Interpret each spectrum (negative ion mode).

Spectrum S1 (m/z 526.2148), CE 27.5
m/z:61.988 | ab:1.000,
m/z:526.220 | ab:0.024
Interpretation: The ion is best explained as C21H36NO14-.

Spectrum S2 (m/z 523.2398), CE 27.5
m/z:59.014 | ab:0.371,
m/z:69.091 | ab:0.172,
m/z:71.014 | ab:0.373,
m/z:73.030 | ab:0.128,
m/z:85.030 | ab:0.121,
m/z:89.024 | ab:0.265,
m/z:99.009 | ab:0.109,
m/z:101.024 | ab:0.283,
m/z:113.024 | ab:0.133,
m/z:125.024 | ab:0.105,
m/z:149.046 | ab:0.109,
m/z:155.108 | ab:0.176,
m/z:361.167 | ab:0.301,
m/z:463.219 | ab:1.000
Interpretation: Composition C23H39O13-; not identified further. Confidence 1.00.
Peak assignments: 463.219: C21H35O11- (C2H4O2 lost); 361.167: C20H25O6- (C3H14O7 lost); 155.108: C9H15O2-; 149.046: C5H9O5-; 125.024: C6H5O3-; 113.024: C5H5O3-; 101.024: C4H5O3-; 99.009: C4H3O3-; 89.024: C3H5O3-; 85.030: C4H5O2-; 73.030: C3H5O2-; 71.014: C3H3O2-; 59.014: C2H3O2-

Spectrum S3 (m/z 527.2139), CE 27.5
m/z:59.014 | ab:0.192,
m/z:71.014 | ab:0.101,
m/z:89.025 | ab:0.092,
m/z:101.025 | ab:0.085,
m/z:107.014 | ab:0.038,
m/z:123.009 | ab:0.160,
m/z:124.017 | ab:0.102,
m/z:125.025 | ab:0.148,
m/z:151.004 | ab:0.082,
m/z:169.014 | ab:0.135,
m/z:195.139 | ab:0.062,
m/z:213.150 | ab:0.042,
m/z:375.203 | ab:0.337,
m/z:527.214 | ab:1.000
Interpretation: Composition C25H35O12-; not identified further. Confidence 1.00.
Peak assignments: 527.214: C25H35O12- precursor; 375.203: C18H31O8- (C7H4O4 lost); 213.150: C12H21O3-; 195.139: C12H19O2-; 169.014: C7H5O5-; 125.025: C6H5O3-; 124.017: C6H4O3-•; 101.025: C4H5O3-; 89.025: C3H5O3-; 71.014: C3H3O2-; 59.014: C2H3O2-

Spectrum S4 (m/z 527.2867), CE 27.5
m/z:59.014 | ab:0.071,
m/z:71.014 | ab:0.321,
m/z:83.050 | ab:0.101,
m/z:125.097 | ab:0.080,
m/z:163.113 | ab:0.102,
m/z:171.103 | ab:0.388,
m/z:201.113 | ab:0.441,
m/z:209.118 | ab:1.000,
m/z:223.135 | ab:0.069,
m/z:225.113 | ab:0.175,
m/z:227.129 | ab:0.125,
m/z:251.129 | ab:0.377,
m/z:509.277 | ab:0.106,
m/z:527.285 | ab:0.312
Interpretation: C27H43O10-; most likely C27H44O10 as [M-H]-. No structure assigned. Confidence 0.84.
Peak assignments: 527.285: C27H43O10- precursor; 509.277: C27H41O9- (H2O lost); 251.129: C14H19O4-; 227.129: C12H19O4-; 225.113: C12H17O4-; 223.135: C13H19O3-; 209.118: C12H17O3-; 201.113: C10H17O4-; 171.103: C9H15O3-; 163.113: C11H15O-; 125.097: C8H13O-; 83.050: C5H7O-; 71.014: C3H3O2-; 59.014: C2H3O2-

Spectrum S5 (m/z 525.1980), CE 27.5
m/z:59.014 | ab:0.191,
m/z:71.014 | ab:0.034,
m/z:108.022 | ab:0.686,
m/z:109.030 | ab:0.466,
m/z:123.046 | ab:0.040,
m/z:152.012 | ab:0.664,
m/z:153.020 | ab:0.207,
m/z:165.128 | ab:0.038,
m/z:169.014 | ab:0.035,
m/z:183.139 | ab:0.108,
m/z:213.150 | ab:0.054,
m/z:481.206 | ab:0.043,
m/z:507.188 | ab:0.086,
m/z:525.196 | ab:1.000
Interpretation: C25H33O12-; most likely C25H34O12 as [M-H]-. No structure assigned. Confidence 0.99.
Peak assignments: 525.196: C25H33O12- precursor; 507.188: C25H31O11- (H2O lost); 213.150: C12H21O3-; 183.139: C11H19O2-; 169.014: C7H5O5-; 165.128: C11H17O-; 153.020: C7H5O4-; 152.012: C7H4O4-•; 123.046: C7H7O2-; 109.030: C6H5O2-; 108.022: C6H4O2-•; 71.014: C3H3O2-; 59.014: C2H3O2-

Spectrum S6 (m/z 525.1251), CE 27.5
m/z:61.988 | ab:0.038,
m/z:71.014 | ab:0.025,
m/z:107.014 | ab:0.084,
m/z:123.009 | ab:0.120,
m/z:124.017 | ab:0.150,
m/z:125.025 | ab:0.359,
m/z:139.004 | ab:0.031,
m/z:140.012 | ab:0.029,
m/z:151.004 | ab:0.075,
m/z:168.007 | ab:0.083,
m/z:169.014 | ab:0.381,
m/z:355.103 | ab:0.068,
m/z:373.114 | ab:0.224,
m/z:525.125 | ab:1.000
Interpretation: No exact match. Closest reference: ginnalin A, O=C(OCC1OCC(OC(=O)c2cc(O)c(O)c(O)c2)C(O)C1O)c1cc(O)c(O)c(O)c1 ([M-H]- 467.0831), shifted by +58.0419 (+C3H6O). (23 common, 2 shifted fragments) Likely C23H26O14, observed as [M-H]-. The formula is firmer than the structure.
Peak assignments: 525.125: C23H25O14- precursor; 373.114: C16H21O10- (C7H4O4 lost); 355.103: C16H19O9- (C7H6O5 lost); 169.014: C7H5O5-; 168.007: C7H4O5-•; 125.025: C6H5O3-; 124.017: C6H4O3-•; 71.014: C3H3O2-

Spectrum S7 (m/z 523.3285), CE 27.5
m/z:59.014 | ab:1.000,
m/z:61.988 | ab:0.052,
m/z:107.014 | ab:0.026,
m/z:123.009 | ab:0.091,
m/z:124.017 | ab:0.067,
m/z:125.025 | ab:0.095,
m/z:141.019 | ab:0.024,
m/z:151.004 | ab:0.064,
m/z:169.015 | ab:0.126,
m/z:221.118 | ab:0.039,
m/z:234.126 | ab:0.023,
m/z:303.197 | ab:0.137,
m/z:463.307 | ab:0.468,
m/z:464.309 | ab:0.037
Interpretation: Composition C29H47O8-; not identified further. Confidence 0.99.
Peak assignments: 463.307: C27H43O6- (C2H4O2 lost); 303.197: C19H27O3-; 169.015: C7H5O5-; 125.025: C6H5O3-; 59.014: C2H3O2-

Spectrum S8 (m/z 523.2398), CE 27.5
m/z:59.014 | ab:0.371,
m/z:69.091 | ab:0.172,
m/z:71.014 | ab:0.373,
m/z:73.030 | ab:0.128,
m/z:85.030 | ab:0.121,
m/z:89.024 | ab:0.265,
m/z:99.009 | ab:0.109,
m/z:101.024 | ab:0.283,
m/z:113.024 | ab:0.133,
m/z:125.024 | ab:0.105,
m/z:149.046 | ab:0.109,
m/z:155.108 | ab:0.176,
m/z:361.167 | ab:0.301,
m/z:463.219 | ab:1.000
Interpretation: Composition C23H39O13-; not identified further. Confidence 1.00.
Peak assignments: 463.219: C21H35O11- (C2H4O2 lost); 361.167: C20H25O6- (C3H14O7 lost); 155.108: C9H15O2-; 149.046: C5H9O5-; 125.024: C6H5O3-; 113.024: C5H5O3-; 101.024: C4H5O3-; 99.009: C4H3O3-; 89.024: C3H5O3-; 85.030: C4H5O2-; 73.030: C3H5O2-; 71.014: C3H3O2-; 59.014: C2H3O2-

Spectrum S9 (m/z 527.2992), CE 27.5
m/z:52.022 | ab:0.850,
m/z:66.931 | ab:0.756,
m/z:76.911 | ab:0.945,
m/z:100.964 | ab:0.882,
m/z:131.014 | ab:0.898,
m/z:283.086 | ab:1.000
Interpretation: Unassigned.

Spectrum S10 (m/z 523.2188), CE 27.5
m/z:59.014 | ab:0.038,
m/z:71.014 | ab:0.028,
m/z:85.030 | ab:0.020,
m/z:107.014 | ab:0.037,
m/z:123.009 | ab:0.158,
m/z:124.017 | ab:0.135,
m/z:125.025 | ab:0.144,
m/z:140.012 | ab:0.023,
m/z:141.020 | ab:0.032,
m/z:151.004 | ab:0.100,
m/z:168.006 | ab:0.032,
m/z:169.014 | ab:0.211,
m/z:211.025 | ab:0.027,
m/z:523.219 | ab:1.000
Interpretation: C26H36O11, [M-H]-, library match (level 2). SMILES CC1=CC(=O)CC(C)(C)C1CCC(C)OC1OC(COC(=O)c2cc(O)c(O)c(O)c2)C(O)C(O)C1O No standard was run, so an isomer is possible. Compound class: Fatty Acyls.
Peak assignments: 523.219: C26H35O11- precursor; 211.025: C9H7O6-; 169.014: C7H5O5-; 168.006: C7H4O5-•; 141.020: C6H5O4-; 140.012: C6H4O4-•; 125.025: C6H5O3-; 124.017: C6H4O3-•; 85.030: C4H5O2-; 71.014: C3H3O2-; 59.014: C2H3O2-

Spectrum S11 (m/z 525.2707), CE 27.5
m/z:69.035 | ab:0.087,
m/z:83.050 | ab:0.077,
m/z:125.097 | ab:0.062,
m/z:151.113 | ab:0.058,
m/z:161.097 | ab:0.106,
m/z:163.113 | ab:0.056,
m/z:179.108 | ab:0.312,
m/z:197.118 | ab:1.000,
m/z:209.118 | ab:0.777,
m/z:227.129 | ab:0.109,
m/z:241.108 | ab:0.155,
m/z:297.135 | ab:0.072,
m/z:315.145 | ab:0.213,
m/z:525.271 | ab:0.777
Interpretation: Composition C27H41O10-; not identified further. Confidence 1.00.
Peak assignments: 525.271: C27H41O10- precursor; 315.145: C15H23O7-; 297.135: C15H21O6-; 241.108: C12H17O5-; 227.129: C12H19O4-; 209.118: C12H17O3-; 197.118: C11H17O3-; 179.108: C11H15O2-; 163.113: C11H15O-; 161.097: C11H13O-; 151.113: C10H15O-; 125.097: C8H13O-; 83.050: C5H7O-; 69.035: C4H5O-

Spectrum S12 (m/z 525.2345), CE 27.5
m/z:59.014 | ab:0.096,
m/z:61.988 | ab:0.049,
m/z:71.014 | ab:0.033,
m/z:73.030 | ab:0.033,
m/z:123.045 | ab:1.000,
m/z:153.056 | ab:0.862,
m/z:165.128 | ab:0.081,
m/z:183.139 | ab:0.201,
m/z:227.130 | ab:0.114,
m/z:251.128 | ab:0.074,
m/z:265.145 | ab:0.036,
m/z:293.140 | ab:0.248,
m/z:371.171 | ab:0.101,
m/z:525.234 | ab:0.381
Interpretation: C26H37O11-; most likely C26H38O11 as [M-H]-. No structure assigned. Confidence 0.99.
Peak assignments: 525.234: C26H37O11- precursor; 371.171: C18H27O8- (C8H10O3 lost); 293.140: C16H21O5-; 251.128: C14H19O4-; 227.130: C12H19O4-; 183.139: C11H19O2-; 165.128: C11H17O-; 153.056: C8H9O3-; 123.045: C7H7O2-; 59.014: C2H3O2-

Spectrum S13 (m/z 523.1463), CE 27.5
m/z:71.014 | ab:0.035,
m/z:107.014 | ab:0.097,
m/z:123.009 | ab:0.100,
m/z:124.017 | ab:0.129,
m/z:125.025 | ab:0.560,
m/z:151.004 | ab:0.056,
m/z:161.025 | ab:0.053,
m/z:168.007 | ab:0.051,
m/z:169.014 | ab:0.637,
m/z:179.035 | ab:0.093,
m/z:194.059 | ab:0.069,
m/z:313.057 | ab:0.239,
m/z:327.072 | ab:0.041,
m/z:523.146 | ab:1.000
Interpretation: C24H27O13-; most likely C24H28O13 as [M-H]-. No structure assigned. Confidence 1.00.
Structure candidates for C24H28O13 [M-H]-, most likely first: 13% COc1cc(C=CCO)cc(OC)c1OC1OC(COC(=O)c2cc(O)c(O)c(O)c2)C(O)C(O)C1O (in silico); 87% something else
Peak assignments: 523.146: C24H27O13- precursor; 327.072: C14H15O9- (C10H12O4 lost); 313.057: C13H13O9-; 194.059: C10H10O4-•; 179.035: C9H7O4-; 169.014: C7H5O5-; 161.025: C9H5O3-; 125.025: C6H5O3-; 124.017: C6H4O3-•; 71.014: C3H3O2-

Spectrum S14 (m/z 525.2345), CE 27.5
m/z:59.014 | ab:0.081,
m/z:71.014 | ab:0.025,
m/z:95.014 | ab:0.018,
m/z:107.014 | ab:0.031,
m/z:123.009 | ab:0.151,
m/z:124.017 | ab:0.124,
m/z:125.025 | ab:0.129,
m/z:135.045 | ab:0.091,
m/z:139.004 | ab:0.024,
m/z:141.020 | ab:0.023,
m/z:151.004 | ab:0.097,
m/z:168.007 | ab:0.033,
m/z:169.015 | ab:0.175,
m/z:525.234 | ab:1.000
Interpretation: C26H37O11-; most likely C26H38O11 as [M-H]-. No structure assigned. Confidence 0.92.
Peak assignments: 525.234: C26H37O11- precursor; 169.015: C7H5O5-; 168.007: C7H4O5-•; 141.020: C6H5O4-; 135.045: C8H7O2-; 125.025: C6H5O3-; 124.017: C6H4O3-•; 95.014: C5H3O2-; 71.014: C3H3O2-; 59.014: C2H3O2-

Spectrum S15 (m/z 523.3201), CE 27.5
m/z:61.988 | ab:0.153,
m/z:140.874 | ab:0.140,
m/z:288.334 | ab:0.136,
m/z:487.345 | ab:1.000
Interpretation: Composition C30H48ClO5-; not identified further. Likely class: Prenol lipids. Confidence 0.95.
Peak assignments: 487.345: C30H47O5- (HCl lost)

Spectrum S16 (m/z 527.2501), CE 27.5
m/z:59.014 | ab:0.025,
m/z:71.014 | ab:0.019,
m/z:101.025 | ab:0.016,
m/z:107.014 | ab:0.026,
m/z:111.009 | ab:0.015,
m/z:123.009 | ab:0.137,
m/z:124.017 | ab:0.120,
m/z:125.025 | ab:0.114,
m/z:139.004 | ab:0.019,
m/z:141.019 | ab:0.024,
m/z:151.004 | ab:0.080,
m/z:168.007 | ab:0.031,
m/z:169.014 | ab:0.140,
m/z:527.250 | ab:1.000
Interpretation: C26H39O11-; most likely C26H40O11 as [M-H]-. No structure assigned. Confidence 0.96.
Peak assignments: 527.250: C26H39O11- precursor; 169.014: C7H5O5-; 168.007: C7H4O5-•; 141.019: C6H5O4-; 125.025: C6H5O3-; 124.017: C6H4O3-•; 111.009: C5H3O3-; 101.025: C4H5O3-; 71.014: C3H3O2-; 59.014: C2H3O2-

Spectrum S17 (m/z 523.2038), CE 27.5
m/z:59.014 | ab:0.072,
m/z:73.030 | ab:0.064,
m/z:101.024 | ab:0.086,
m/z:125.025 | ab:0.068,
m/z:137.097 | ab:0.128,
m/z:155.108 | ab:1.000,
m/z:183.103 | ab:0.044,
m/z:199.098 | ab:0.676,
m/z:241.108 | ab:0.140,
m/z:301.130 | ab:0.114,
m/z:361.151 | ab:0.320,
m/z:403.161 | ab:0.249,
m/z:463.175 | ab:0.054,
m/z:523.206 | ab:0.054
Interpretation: Composition C22H35O14-; not identified further. Likely class: Saccharolipids. Confidence 1.00.
Peak assignments: 523.206: C22H35O14- precursor; 403.161: C18H27O10- (C4H8O4 lost); 361.151: C16H25O9- (C6H10O5 lost); 301.130: C14H21O7-; 241.108: C12H17O5-; 199.098: C10H15O4-; 183.103: C10H15O3-; 155.108: C9H15O2-; 137.097: C9H13O-; 125.025: C6H5O3-; 101.024: C4H5O3-; 73.030: C3H5O2-; 59.014: C2H3O2-

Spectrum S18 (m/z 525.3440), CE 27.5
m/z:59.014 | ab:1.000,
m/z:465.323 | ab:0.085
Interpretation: Not annotated.

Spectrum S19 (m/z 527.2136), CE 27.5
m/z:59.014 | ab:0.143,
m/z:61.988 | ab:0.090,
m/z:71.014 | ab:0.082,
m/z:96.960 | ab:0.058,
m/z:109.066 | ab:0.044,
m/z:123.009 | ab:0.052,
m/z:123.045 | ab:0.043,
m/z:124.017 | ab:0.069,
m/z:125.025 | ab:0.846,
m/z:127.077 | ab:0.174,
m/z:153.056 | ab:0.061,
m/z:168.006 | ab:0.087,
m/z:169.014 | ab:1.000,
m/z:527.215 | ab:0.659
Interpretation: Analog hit: cypellocarpin A | CC(C)(O)C1CC=C(C(=O)OCC2OC(Oc3cc(C(=O)O)cc(O)c3O)C(O)C(O)C2O)CC1 | [M-H]- | delta +30.0470 | +C2H6. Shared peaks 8, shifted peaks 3. Likely C25H36O12, observed as [M-H]-. The scaffold is a hypothesis. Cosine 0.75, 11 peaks.
Peak assignments: 527.215: C25H35O12- precursor; 169.014: C7H5O5-; 153.056: C8H9O3-; 127.077: C7H11O2-; 125.025: C6H5O3-; 109.066: C7H9O-

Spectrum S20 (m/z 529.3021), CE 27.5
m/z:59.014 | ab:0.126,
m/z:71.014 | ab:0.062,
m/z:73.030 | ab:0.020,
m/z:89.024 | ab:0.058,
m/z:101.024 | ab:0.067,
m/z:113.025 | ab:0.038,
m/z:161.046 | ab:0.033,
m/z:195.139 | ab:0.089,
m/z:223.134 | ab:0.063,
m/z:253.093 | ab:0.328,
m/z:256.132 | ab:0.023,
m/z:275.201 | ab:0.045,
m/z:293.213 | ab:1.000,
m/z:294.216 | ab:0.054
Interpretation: Composition C27H45O10-; not identified further. Likely class: Fatty Acyls. Confidence 1.00.
Peak assignments: 293.213: C18H29O3-; 275.201: C18H27O2-; 253.093: C9H17O8-; 223.134: C13H19O3-; 195.139: C12H19O2-; 101.024: C4H5O3-; 89.024: C3H5O3-; 71.014: C3H3O2-; 59.014: C2H3O2-

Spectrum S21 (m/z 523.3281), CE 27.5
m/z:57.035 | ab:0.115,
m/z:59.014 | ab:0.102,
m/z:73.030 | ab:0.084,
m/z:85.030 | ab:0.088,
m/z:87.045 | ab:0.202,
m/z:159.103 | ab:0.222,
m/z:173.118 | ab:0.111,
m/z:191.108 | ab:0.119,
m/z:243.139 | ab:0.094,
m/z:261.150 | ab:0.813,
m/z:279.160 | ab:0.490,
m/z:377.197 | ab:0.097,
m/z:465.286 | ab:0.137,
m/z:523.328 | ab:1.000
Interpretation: C29H47O8-; most likely C29H48O8 as [M-H]-. No structure assigned. Likely class: Steroids and steroid derivatives. Confidence 0.96.
Peak assignments: 523.328: C29H47O8- precursor; 465.286: C26H41O7- (C3H6O lost); 377.197: C21H29O6- (C8H18O2 lost); 279.160: C16H23O4-; 261.150: C16H21O3-; 243.139: C16H19O2-; 191.108: C12H15O2-; 173.118: C9H17O3-; 159.103: C8H15O3-; 87.045: C4H7O2-; 85.030: C4H5O2-; 73.030: C3H5O2-; 59.014: C2H3O2-; 57.035: C3H5O-

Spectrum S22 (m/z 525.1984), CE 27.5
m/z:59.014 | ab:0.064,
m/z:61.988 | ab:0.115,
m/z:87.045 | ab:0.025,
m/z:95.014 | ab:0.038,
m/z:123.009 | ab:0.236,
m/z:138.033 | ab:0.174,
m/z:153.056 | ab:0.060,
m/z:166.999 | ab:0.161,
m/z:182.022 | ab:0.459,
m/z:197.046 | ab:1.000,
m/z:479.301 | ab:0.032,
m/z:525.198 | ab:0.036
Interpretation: Composition C25H33O12-; not identified further. Confidence 1.00.
Peak assignments: 525.198: C25H33O12- precursor; 197.046: C9H9O5-; 182.022: C8H6O5-•; 153.056: C8H9O3-; 138.033: C7H6O3-•; 59.014: C2H3O2-

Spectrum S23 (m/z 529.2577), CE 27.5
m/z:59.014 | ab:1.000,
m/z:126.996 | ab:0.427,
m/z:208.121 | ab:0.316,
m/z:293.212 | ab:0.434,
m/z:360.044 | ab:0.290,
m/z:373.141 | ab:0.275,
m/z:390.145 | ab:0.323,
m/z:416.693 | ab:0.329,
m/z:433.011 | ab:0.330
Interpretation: Not annotated.

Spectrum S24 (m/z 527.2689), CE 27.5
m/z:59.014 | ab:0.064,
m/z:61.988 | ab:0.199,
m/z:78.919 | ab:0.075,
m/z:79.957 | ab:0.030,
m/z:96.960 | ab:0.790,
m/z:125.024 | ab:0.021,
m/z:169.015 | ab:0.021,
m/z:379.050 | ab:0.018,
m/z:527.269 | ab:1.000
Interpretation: Composition C27H43O8S-; not identified further. Likely class: Steroids and steroid derivatives. Confidence 0.98.
Peak assignments: 527.269: C27H43O8S- precursor; 96.960: HO4S-; 59.014: C2H3O2-

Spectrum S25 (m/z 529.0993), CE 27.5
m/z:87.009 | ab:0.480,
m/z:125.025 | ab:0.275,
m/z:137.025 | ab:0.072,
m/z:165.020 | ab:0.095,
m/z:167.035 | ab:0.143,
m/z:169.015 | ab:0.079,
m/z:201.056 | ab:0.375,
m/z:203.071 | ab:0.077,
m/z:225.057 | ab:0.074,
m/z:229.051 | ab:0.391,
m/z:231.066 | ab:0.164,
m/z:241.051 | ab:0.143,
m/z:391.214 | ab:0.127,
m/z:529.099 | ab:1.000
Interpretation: Best ion formula, uncertain: C25H21O13-. Confidence 0.80.
Peak assignments: 529.099: C25H21O13- precursor; 241.051: C14H9O4-; 231.066: C13H11O4-; 229.051: C13H9O4-; 203.071: C12H11O3-; 201.056: C12H9O3-; 169.015: C7H5O5-; 167.035: C8H7O4-; 165.020: C8H5O4-; 137.025: C7H5O3-; 125.025: C6H5O3-; 87.009: C3H3O3-

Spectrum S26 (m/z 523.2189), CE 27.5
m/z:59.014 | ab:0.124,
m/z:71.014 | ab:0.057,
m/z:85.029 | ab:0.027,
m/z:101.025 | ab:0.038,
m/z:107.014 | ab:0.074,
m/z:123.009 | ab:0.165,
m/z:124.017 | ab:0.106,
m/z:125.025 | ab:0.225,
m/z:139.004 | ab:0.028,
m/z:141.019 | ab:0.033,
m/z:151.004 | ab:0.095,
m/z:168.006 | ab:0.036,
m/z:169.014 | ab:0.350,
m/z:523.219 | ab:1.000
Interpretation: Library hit: O=C1C=C(C)C(CCC(C)OC2OC(COC(=O)c3cc(O)c(O)c(O)c3)C(O)C(O)C2O)C(C)(C)C1; C26H36O11; [M-H]-. Regioisomers cannot be ruled out by MS2. (Lipids and lipid-like molecules / Fatty Acyls).
Peak assignments: 523.219: C26H35O11- precursor; 169.014: C7H5O5-; 168.006: C7H4O5-•; 141.019: C6H5O4-; 125.025: C6H5O3-; 124.017: C6H4O3-•; 101.025: C4H5O3-; 85.029: C4H5O2-; 71.014: C3H3O2-; 59.014: C2H3O2-

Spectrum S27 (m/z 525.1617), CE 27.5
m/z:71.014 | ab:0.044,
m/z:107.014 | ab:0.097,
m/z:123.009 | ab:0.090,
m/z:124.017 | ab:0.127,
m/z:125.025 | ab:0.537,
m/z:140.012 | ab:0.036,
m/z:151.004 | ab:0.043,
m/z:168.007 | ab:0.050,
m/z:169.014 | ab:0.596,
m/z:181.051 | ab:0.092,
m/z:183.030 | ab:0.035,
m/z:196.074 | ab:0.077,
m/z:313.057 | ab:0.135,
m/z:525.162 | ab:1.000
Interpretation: C24H29O13-; most likely C24H30O13 as [M-H]-. No structure assigned. Confidence 0.97.
Peak assignments: 525.162: C24H29O13- precursor; 313.057: C13H13O9-; 196.074: C10H12O4-•; 183.030: C8H7O5-; 181.051: C9H9O4-; 169.014: C7H5O5-; 125.025: C6H5O3-; 124.017: C6H4O3-•; 71.014: C3H3O2-

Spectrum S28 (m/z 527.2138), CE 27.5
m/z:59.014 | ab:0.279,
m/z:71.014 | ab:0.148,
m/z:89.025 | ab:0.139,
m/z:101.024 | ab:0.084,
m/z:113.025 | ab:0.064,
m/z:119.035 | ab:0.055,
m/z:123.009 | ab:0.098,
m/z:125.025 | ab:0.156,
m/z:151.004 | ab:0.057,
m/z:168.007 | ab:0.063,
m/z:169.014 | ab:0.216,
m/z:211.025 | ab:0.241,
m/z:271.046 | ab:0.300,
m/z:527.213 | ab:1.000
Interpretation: C25H35O12-; most likely C25H36O12 as [M-H]-. No structure assigned. Confidence 0.97.
Peak assignments: 527.213: C25H35O12- precursor; 271.046: C11H11O8-; 211.025: C9H7O6-; 169.014: C7H5O5-; 168.007: C7H4O5-•; 125.025: C6H5O3-; 119.035: C4H7O4-; 113.025: C5H5O3-; 101.024: C4H5O3-; 89.025: C3H5O3-; 71.014: C3H3O2-; 59.014: C2H3O2-

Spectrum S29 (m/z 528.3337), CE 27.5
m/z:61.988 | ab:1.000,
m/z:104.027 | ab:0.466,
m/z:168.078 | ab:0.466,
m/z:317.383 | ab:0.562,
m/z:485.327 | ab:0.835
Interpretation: No annotation.

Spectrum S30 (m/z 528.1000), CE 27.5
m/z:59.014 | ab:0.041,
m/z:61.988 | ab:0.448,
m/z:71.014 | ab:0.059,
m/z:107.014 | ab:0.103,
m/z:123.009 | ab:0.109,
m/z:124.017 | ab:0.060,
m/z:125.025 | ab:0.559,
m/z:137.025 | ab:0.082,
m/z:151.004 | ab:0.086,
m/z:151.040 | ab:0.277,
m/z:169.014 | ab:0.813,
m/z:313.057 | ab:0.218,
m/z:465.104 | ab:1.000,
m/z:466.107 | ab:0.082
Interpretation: The ion is best explained as C21H22NO15-.
Peak assignments: 313.057: C13H13O9-; 169.014: C7H5O5-; 151.040: C8H7O3-; 137.025: C7H5O3-; 125.025: C6H5O3-; 71.014: C3H3O2-; 59.014: C2H3O2-

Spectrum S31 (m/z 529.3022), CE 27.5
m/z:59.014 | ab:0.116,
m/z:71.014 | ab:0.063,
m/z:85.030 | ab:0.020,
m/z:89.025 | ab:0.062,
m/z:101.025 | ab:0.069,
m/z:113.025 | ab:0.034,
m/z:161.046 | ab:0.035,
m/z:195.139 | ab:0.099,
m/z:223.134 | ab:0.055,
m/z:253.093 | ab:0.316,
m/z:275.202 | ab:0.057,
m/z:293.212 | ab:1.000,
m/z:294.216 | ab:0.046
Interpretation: Composition C27H45O10-; not identified further. Likely class: Fatty Acyls. Confidence 1.00.
Peak assignments: 293.212: C18H29O3-; 275.202: C18H27O2-; 253.093: C9H17O8-; 223.134: C13H19O3-; 195.139: C12H19O2-; 101.025: C4H5O3-; 89.025: C3H5O3-; 71.014: C3H3O2-; 59.014: C2H3O2-

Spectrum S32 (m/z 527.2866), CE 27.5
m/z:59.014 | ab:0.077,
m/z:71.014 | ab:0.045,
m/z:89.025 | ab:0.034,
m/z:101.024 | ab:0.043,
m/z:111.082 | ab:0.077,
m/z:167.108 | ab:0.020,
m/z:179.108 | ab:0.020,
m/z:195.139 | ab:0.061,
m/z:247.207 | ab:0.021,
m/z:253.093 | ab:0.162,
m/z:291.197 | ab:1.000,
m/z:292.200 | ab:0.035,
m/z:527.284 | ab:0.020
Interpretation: Composition C27H43O10-; not identified further. Confidence 0.97.
Peak assignments: 527.284: C27H43O10- precursor; 291.197: C18H27O3-; 253.093: C9H17O8-; 195.139: C12H19O2-; 111.082: C7H11O-; 101.024: C4H5O3-; 71.014: C3H3O2-; 59.014: C2H3O2-

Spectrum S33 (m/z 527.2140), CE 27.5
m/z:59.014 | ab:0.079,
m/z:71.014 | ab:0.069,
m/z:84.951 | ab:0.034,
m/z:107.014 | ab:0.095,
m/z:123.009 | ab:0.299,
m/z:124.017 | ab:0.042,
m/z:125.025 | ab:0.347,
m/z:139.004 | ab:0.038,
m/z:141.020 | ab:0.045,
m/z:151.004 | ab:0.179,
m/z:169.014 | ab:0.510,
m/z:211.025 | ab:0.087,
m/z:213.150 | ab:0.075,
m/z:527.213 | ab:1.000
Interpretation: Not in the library, but it fragments like Eucalmaidin B (CC(C)(O)C1CC=C(C(=O)OCC2OC(Oc3c(O)cc(C(=O)O)cc3O)C(O)C(O)C2O)CC1) offset by +30.0470 = +C2H6. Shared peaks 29, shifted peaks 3. Likely C25H36O12, observed as [M-H]-. The link is tentative.
Peak assignments: 527.213: C25H35O12- precursor; 213.150: C12H21O3-; 211.025: C9H7O6-; 169.014: C7H5O5-; 141.020: C6H5O4-; 125.025: C6H5O3-; 71.014: C3H3O2-; 59.014: C2H3O2-

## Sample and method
Source given for the study: Stachyurus yunnanensis
Acquired on: Q Exactive
Title: Reference metabolome of Stachyurus yunnanensis, several tissues, redundant spectra removed
